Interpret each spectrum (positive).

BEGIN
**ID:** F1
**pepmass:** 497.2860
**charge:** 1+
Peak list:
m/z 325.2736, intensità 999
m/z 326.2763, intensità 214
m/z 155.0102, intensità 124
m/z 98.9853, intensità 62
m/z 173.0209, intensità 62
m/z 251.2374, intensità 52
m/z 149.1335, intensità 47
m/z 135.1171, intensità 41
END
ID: Ion C23H46O9P+, likely [M+H]+ of C23H45O9P; structure open. Retention time: 6.6 min.
Annotated peaks: 98.9853 H4O4P+; 135.1171 C10H15+; 149.1335 C11H17+; 155.0102 C3H8O5P+; 173.0209 C3H10O6P+; 251.2374 C17H31O+; 325.2736 C20H37O3+ loss of C3H9O6P

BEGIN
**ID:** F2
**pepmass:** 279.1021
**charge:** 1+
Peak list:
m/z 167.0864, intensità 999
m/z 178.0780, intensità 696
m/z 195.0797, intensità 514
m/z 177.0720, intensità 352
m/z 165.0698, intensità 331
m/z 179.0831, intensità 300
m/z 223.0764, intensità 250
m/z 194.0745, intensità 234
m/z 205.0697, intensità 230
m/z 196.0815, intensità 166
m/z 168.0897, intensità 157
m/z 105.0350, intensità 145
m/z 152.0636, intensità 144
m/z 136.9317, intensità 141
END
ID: The ion is C18H15O3+. Retention time: 6.6 min.
Annotated peaks: 105.0350 C7H5O+ loss of C11H10O2; 165.0698 C13H9+ loss of C5H6O3; 167.0864 C13H11+ loss of C5H4O3; 177.0720 C14H9+ loss of C4H6O3; 195.0797 C14H11O+ loss of C4H4O2; 223.0764 C15H11O2+ loss of C3H4O
Ranked candidates for C18H14O3 [M+H]+: 2-ethoxy-3-phenylnaphthalene-1,4-dione, CCOC1=C(c2ccccc2)C(=O)c2ccccc2C1=O (0.29); not listed (0.71)

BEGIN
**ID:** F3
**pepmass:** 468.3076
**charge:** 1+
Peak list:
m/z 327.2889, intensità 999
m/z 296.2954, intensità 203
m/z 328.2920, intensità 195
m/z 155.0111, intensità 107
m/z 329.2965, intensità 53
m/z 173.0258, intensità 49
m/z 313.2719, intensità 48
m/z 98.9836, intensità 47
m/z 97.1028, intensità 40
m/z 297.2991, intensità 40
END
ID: [M+H]+ of LPE 17:0, C22H46NO7P (rule-based lipid annotation). Retention time: 6.7 min.
Annotated peaks: 97.1028 C7H13+; 98.9836 H4O4P+; 296.2954 C19H38NO+ loss of C3H9O6P; 313.2719 C19H37O3+ loss of C3H10NO4P; 327.2889 C20H39O3+ loss of C2H8NO4P

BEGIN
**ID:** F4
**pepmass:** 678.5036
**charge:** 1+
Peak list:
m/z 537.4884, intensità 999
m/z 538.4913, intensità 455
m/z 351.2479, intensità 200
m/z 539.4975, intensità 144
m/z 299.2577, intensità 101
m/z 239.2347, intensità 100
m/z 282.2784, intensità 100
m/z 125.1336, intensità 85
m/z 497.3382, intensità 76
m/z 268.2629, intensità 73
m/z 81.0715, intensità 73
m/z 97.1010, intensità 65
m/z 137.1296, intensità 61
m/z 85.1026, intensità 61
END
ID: Fragments are those of a phosphatidylethanolamine. Mass fits PE 31:0, C36H72NO8P, as [M+H]+. Retention time: 8.0 min.
Annotated peaks: 81.0715 C6H9+; 85.1026 C6H13+; 97.1010 C7H13+; 125.1336 C9H17+; 239.2347 C16H31O+; 268.2629 C17H34NO+; 282.2784 C18H36NO+; 299.2577 C18H35O3+; 537.4884 C34H65O4+ loss of C2H8NO4P

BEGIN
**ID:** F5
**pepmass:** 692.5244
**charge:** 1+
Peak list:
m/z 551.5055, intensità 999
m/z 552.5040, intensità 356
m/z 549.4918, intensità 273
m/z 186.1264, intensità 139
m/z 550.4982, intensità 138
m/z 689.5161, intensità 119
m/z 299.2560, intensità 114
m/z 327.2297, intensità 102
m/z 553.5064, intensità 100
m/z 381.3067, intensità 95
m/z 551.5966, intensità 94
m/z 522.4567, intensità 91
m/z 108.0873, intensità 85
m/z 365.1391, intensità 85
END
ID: Lipid: PE 32:0 (C37H74NO8P, [M+H]+). Retention time: 9.0 min.
Annotated peaks: 186.1264 C13H16N+; 299.2560 C18H35O3+; 549.4918 C35H65O4+ loss of C2H10NO4P; 550.4982 C31H69NO4P+ loss of C6H6O4; 551.5055 C35H67O4+ loss of C2H8NO4P

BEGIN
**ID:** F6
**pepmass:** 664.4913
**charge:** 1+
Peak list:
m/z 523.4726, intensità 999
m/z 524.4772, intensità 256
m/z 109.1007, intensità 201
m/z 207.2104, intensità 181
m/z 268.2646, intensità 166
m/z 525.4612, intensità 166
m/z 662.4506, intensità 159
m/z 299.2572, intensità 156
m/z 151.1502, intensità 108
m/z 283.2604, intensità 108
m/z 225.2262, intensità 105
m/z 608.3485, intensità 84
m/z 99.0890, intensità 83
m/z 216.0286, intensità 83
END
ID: Level 3: PE 30:0 | C35H70NO8P | [M+H]+. Retention time: 9.1 min.
Annotated peaks: 109.1007 C8H13+; 207.2104 C15H27+; 268.2646 C17H34NO+; 283.2604 C18H35O2+; 299.2572 C18H35O3+; 523.4726 C33H63O4+ loss of C2H8NO4P

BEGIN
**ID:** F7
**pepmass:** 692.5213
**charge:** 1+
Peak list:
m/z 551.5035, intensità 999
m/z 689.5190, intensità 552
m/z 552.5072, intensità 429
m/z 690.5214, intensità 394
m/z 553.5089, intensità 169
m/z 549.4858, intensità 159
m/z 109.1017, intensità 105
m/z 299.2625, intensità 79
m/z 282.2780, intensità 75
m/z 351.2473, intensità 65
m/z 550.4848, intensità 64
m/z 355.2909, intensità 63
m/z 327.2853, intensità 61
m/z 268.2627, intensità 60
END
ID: PE 32:0, C37H74NO8P, [M+H]+; phosphatidylethanolamine by its class-specific fragments. Retention time: 9.6 min.
Annotated peaks: 109.1017 C8H13+; 268.2627 C17H34NO+; 282.2780 C18H36NO+; 550.4848 C34H64NO4+ loss of C3H11O4P; 551.5035 C35H67O4+ loss of C2H8NO4P

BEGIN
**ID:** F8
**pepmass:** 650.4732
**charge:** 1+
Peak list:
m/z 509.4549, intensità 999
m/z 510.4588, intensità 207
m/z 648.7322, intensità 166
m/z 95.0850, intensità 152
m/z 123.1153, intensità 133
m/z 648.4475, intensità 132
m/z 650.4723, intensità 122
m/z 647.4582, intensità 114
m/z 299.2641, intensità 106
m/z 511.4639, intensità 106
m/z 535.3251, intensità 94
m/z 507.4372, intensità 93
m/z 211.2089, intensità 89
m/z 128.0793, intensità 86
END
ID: PE 29:0, C34H68NO8P, [M+H]+; phosphatidylethanolamine by its class-specific fragments. Retention time: 10.0 min.
Annotated peaks: 95.0850 C7H11+; 123.1153 C9H15+; 509.4549 C32H61O4+ loss of C2H8NO4P; 650.4723 C34H69NO8P+ (precursor)

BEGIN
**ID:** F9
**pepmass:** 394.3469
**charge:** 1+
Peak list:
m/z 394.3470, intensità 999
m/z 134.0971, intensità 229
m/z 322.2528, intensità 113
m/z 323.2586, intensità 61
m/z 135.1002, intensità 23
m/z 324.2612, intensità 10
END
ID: Tentative: DODPA (C28H43N, [M+H]+), CC(C)(C)CC(C)(C)c1ccc(Nc2ccc(C(C)(C)CC(C)(C)C)cc2)cc1, or a close isomer. Retention time: 10.1 min.
Annotated peaks: 134.0971 C9H12N+; 322.2528 C23H32N+ loss of C5H12; 394.3470 C28H44N+ (precursor)

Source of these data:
Source given for the study: environmental samples
MS platform: maXis
Preparation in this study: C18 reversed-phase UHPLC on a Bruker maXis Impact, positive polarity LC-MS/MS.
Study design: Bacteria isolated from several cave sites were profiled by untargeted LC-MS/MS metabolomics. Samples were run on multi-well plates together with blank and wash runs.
Material: bacterial isolate
Setting: cave
Dataset: Cave Bacteria Metabolic Profiling
Tags: Cave Bacteria
